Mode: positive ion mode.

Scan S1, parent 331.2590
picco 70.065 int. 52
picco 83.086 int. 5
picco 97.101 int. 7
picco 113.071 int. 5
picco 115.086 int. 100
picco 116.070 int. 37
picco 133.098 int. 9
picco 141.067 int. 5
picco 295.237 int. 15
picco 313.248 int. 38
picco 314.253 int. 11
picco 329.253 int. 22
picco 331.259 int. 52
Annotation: [M+H]+ of C17H34N2O4. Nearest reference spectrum 3-hydroxylauroyl ornithine, CCCCCCCCCC(O)CC(=O)NC(CCCN)C(=O)O; the fit is partial, so an isomer is as likely. Chain isomers are possible. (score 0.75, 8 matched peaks). Retention time: 452 s.
Peak assignments: m/z 313.248 C17H33N2O3+ (H2O lost) | m/z 295.237 C17H31N2O2+ (2 H2O lost) | m/z 133.098 C5H13N2O2+ | m/z 116.070 C5H10NO2+ | m/z 115.086 C5H11N2O+ | m/z 113.071 C5H9N2O+ | m/z 97.101 C7H13+ | m/z 83.086 C6H11+ | m/z 70.065 C4H8N+

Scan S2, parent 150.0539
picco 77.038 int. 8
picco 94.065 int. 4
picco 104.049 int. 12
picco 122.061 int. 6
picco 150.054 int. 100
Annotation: Ion formula C8H8NO2+; adduct and structure open. Retention time: 794 s.
Peak assignments: m/z 150.054 C8H8NO2+ (precursor) | m/z 122.061 C7H8NO+ (CO lost) | m/z 104.049 C7H6N+ (CH2O2 lost) | m/z 94.065 C6H8N+ (C2O2 lost) | m/z 77.038 C6H5+ (C2H3NO2 lost)

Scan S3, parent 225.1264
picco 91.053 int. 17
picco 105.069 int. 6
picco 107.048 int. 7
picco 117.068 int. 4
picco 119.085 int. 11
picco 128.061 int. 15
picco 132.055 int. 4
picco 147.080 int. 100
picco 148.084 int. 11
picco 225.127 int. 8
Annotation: Ion formula C16H17O+; adduct and structure open. Retention time: 814 s.
Peak assignments: m/z 225.127 C16H17O+ (precursor) | m/z 147.080 C10H11O+ (C6H6 lost) | m/z 119.085 C9H11+ | m/z 107.048 C7H7O+ | m/z 105.069 C8H9+ | m/z 91.053 C7H7+

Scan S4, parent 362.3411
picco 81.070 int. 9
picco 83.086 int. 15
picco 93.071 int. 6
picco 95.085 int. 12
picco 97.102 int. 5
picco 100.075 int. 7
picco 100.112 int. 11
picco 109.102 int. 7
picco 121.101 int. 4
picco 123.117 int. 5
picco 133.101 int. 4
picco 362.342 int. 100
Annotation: Ion C24H44NO+, likely [M+H]+ of C24H43NO; structure open. Retention time: 1009 s.
Peak assignments: m/z 362.342 C24H44NO+ (precursor) | m/z 133.101 C10H13+ | m/z 123.117 C9H15+ | m/z 121.101 C9H13+ | m/z 109.102 C8H13+ | m/z 100.112 C6H14N+ | m/z 100.075 C5H10NO+ | m/z 97.102 C7H13+ | m/z 95.085 C7H11+ | m/z 93.071 C7H9+ | m/z 83.086 C6H11+ | m/z 81.070 C6H9+

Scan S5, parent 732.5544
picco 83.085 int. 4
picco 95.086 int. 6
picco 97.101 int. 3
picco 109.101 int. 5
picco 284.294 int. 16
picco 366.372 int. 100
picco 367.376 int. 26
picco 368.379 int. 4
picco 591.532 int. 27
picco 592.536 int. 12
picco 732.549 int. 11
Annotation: [M+H]+ of PE 35:1, C40H78NO8P. Retention time: 1130 s.
Peak assignments: m/z 732.549 C40H79NO8P+ (precursor) | m/z 591.532 C38H71O4+ | m/z 366.372 C24H48NO+ | m/z 284.294 C18H38NO+ | m/z 109.101 C8H13+ | m/z 95.086 C7H11+

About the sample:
Sample origin: Burkholderia
Mass spectrometer: impact
Medium: LB
Strain: Burkholderia thailandensis E264
Extract: solid-phase extraction
Time: 24 h
Study: Burkholderia trimethoprim LB
Tags: Burkholderia, Trimethoprim
